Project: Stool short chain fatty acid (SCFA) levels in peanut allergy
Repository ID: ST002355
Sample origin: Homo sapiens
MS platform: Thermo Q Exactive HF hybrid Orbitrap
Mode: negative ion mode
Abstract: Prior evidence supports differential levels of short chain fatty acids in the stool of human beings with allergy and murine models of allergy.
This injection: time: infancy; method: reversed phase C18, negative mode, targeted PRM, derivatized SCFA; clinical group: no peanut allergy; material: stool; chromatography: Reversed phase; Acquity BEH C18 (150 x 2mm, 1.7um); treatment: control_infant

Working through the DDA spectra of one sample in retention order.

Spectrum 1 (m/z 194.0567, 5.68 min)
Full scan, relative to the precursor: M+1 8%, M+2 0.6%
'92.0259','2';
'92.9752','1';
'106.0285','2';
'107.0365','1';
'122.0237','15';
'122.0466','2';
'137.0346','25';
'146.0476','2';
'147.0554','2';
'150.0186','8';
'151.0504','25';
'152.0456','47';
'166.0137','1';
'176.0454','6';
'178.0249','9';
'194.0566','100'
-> Ion formula C8H8N3O3-; adduct and structure open. May be an in-source fragment.
Annotated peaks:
  106.0285: C6H4NO- (C2H4N2O2 lost)
  122.0237: C6H4NO2- (C2H4N2O lost)
  137.0346: C6H5N2O2- (C2H3NO lost)
  150.0186: C7H4NO3- (CH4N2 lost)
  151.0504: C7H7N2O2- (HNCO lost)
  152.0456: C6H6N3O2- (C2H2O lost)
  176.0454: C8H6N3O2- (H2O lost)
  178.0249: C7H4N3O3- (CH4 lost)
  194.0566: precursor

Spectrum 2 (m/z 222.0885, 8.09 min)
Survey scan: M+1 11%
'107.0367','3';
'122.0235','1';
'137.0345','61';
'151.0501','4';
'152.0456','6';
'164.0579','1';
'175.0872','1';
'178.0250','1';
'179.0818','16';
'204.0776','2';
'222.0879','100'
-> Likely formula C10H13N3O3 ([M-H]-, ion C10H12N3O3-). Likely class: Benzene and substituted derivatives.
Annotated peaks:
  137.0345: C6H5N2O2- (C4H7NO lost)
  151.0501: C7H7N2O2- (C3H5NO lost)
  152.0456: C6H6N3O2- (C4H6O lost)
  179.0818: C9H11N2O2- (HNCO lost)
  222.0879: precursor
Structure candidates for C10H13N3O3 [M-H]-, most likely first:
  N'-(4-nitrophenyl)butanehydrazide, CCCC(=O)NNc1ccc([N+](=O)[O-])cc1 0.11
  2-methyl-N'-(3-nitrophenyl)propanehydrazide, CC(C)C(=O)NNc1cccc([N+](=O)[O-])c1 0.05
  CC(C)C(=O)NNc1ccc([N+](=O)[O-])cc1 (in silico) 0.03
  not listed 0.81

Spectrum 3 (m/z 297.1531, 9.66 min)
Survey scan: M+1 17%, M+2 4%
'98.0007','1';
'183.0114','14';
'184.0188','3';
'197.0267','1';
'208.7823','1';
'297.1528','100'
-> Likely formula C16H26O3S ([M-H]-, ion C16H25O3S-). Likely class: Benzene and substituted derivatives.
Annotated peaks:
  183.0114: C8H7O3S- (C8H18 lost)
  184.0188: C8H8O3S-•
  197.0267: C9H9O3S- (C7H16 lost)
  297.1528: precursor
Structure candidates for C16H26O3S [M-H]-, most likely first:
  4-decan-3-ylbenzenesulfonic acid, CCCCCCCC(CC)c1ccc(S(=O)(=O)O)cc1 0.19
  4-decan-2-ylbenzenesulfonic acid, CCCCCCCCC(C)c1ccc(S(=O)(=O)O)cc1 0.07
  4-decylbenzenesulfonic acid, CCCCCCCCCCc1ccc(S(=O)(=O)O)cc1 0.05
  4-decan-5-ylbenzenesulfonic acid, CCCCCC(CCCC)c1ccc(S(=O)(=O)O)cc1 0.04
  C10-LAS, CCCCCCC(CCC)c1ccc(S(=O)(=O)O)cc1 0.04
  not listed 0.61

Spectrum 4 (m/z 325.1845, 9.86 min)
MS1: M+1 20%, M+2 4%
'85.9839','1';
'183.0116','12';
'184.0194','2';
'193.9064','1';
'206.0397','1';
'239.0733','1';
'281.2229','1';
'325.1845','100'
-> Likely formula C18H30O3S ([M-H]-, ion C18H29O3S-). Likely class: Benzene and substituted derivatives.
Annotated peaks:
  183.0116: C8H7O3S- (C10H22 lost)
  184.0194: C8H8O3S-•
  239.0733: C12H15O3S- (C6H14 lost)
  325.1845: precursor
Structure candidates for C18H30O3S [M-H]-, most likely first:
  4-dodecan-6-ylbenzenesulfonic acid, CCCCCCC(CCCCC)c1ccc(S(=O)(=O)O)cc1 0.24
  4-dodecan-3-ylbenzenesulfonic acid, CCCCCCCCCC(CC)c1ccc(S(=O)(=O)O)cc1 0.13
  4-dodecan-5-ylbenzenesulfonic acid, CCCCCCCC(CCCC)c1ccc(S(=O)(=O)O)cc1 0.11
  Dodecylbenzenesulfonic acid, CCCCCCCCCCCCc1ccc(S(=O)(=O)O)cc1 0.05
  4-dodecan-4-ylbenzenesulfonic acid, CCCCCCCCC(CCC)c1ccc(S(=O)(=O)O)cc1 0.04
  not listed 0.43

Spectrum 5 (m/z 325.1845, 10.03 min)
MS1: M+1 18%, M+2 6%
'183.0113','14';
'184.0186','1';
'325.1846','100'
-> Likely formula C18H30O3S ([M-H]-, ion C18H29O3S-). Likely class: Benzene and substituted derivatives.
Annotated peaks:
  183.0113: C8H7O3S- (C10H22 lost)
  184.0186: C8H8O3S-•
  325.1846: precursor
Structure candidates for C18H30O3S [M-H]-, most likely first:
  4-dodecan-3-ylbenzenesulfonic acid, CCCCCCCCCC(CC)c1ccc(S(=O)(=O)O)cc1 0.17
  4-dodecan-6-ylbenzenesulfonic acid, CCCCCCC(CCCCC)c1ccc(S(=O)(=O)O)cc1 0.12
  4-dodecan-2-ylbenzenesulfonic acid, CCCCCCCCCCC(C)c1ccc(S(=O)(=O)O)cc1 0.06
  Dodecylbenzenesulfonic acid, CCCCCCCCCCCCc1ccc(S(=O)(=O)O)cc1 0.05
  not listed 0.60

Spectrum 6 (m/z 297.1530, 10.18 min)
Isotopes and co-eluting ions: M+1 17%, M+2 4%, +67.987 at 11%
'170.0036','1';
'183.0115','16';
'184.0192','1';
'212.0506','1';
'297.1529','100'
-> Likely formula C16H26O3S ([M-H]-, ion C16H25O3S-). Likely class: Benzene and substituted derivatives.
Annotated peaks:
  183.0115: C8H7O3S- (C8H18 lost)
  297.1529: precursor
Structure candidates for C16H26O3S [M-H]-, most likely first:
  4-decan-3-ylbenzenesulfonic acid, CCCCCCCC(CC)c1ccc(S(=O)(=O)O)cc1 0.19
  4-decan-2-ylbenzenesulfonic acid, CCCCCCCCC(C)c1ccc(S(=O)(=O)O)cc1 0.07
  4-decylbenzenesulfonic acid, CCCCCCCCCCc1ccc(S(=O)(=O)O)cc1 0.05
  4-decan-5-ylbenzenesulfonic acid, CCCCCC(CCCC)c1ccc(S(=O)(=O)O)cc1 0.04
  C10-LAS, CCCCCCC(CCC)c1ccc(S(=O)(=O)O)cc1 0.04
  not listed 0.61

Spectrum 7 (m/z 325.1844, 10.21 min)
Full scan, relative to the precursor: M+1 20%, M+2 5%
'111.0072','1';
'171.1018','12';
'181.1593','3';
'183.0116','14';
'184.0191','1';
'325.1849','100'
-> Likely formula C18H30O3S ([M-H]-, ion C18H29O3S-). Likely class: Benzene and substituted derivatives.
Annotated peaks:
  171.1018: C9H15O3- (C9H14S lost)
  181.1593: C12H21O- (C6H8O2S lost)
  183.0116: C8H7O3S- (C10H22 lost)
  325.1849: precursor
Structure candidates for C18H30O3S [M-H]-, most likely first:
  4-dodecan-3-ylbenzenesulfonic acid, CCCCCCCCCC(CC)c1ccc(S(=O)(=O)O)cc1 0.24
  Dodecylbenzenesulfonic acid, CCCCCCCCCCCCc1ccc(S(=O)(=O)O)cc1 0.04
  4-dodecan-2-ylbenzenesulfonic acid, CCCCCCCCCCC(C)c1ccc(S(=O)(=O)O)cc1 0.04
  not listed 0.68

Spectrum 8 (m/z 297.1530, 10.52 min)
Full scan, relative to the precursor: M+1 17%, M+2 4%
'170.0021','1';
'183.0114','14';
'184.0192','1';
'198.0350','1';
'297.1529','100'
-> Likely formula C16H26O3S ([M-H]-, ion C16H25O3S-). Likely class: Benzene and substituted derivatives.
Annotated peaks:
  183.0114: C8H7O3S- (C8H18 lost)
  297.1529: precursor
Structure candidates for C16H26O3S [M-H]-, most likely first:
  4-decan-3-ylbenzenesulfonic acid, CCCCCCCC(CC)c1ccc(S(=O)(=O)O)cc1 0.19
  4-decan-2-ylbenzenesulfonic acid, CCCCCCCCC(C)c1ccc(S(=O)(=O)O)cc1 0.07
  4-decylbenzenesulfonic acid, CCCCCCCCCCc1ccc(S(=O)(=O)O)cc1 0.05
  4-decan-5-ylbenzenesulfonic acid, CCCCCC(CCCC)c1ccc(S(=O)(=O)O)cc1 0.04
  C10-LAS, CCCCCCC(CCC)c1ccc(S(=O)(=O)O)cc1 0.04
  not listed 0.61

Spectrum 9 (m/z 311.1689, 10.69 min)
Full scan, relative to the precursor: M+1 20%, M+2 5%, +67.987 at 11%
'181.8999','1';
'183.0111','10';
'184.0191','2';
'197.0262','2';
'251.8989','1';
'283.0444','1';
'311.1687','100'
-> Likely formula C17H28O3S ([M-H]-, ion C17H27O3S-). Likely class: Benzene and substituted derivatives.
Annotated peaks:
  183.0111: C8H7O3S- (C9H20 lost)
  184.0191: C8H8O3S-•
  197.0262: C9H9O3S- (C8H18 lost)
  311.1687: precursor
Structure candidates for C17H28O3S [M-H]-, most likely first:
  4-undecan-3-ylbenzenesulfonic acid, CCCCCCCCC(CC)c1ccc(S(=O)(=O)O)cc1 0.13
  4-undecan-6-ylbenzenesulfonic acid, CCCCCC(CCCCC)c1ccc(S(=O)(=O)O)cc1 0.11
  C11-LAS, CCCCCCC(CCCC)c1ccc(S(=O)(=O)O)cc1 0.07
  4-undecan-2-ylbenzenesulfonic acid, CCCCCCCCCC(C)c1ccc(S(=O)(=O)O)cc1 0.07
  not listed 0.62

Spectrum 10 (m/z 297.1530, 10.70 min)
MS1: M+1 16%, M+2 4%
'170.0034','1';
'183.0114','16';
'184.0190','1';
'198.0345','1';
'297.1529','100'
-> Likely formula C16H26O3S ([M-H]-, ion C16H25O3S-). Likely class: Benzene and substituted derivatives.
Annotated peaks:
  183.0114: C8H7O3S- (C8H18 lost)
  297.1529: precursor
Structure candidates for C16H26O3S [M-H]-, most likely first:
  4-decan-3-ylbenzenesulfonic acid, CCCCCCCC(CC)c1ccc(S(=O)(=O)O)cc1 0.19
  4-decan-2-ylbenzenesulfonic acid, CCCCCCCCC(C)c1ccc(S(=O)(=O)O)cc1 0.07
  4-decylbenzenesulfonic acid, CCCCCCCCCCc1ccc(S(=O)(=O)O)cc1 0.05
  4-decan-5-ylbenzenesulfonic acid, CCCCCC(CCCC)c1ccc(S(=O)(=O)O)cc1 0.04
  C10-LAS, CCCCCCC(CCC)c1ccc(S(=O)(=O)O)cc1 0.04
  not listed 0.61

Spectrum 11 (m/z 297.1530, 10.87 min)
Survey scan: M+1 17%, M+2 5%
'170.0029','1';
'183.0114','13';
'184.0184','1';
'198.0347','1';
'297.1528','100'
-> Likely formula C16H26O3S ([M-H]-, ion C16H25O3S-). Likely class: Benzene and substituted derivatives.
Annotated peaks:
  183.0114: C8H7O3S- (C8H18 lost)
  297.1528: precursor
Structure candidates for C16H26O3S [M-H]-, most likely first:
  4-decan-3-ylbenzenesulfonic acid, CCCCCCCC(CC)c1ccc(S(=O)(=O)O)cc1 0.19
  4-decan-2-ylbenzenesulfonic acid, CCCCCCCCC(C)c1ccc(S(=O)(=O)O)cc1 0.07
  4-decylbenzenesulfonic acid, CCCCCCCCCCc1ccc(S(=O)(=O)O)cc1 0.05
  4-decan-5-ylbenzenesulfonic acid, CCCCCC(CCCC)c1ccc(S(=O)(=O)O)cc1 0.04
  C10-LAS, CCCCCCC(CCC)c1ccc(S(=O)(=O)O)cc1 0.04
  not listed 0.61
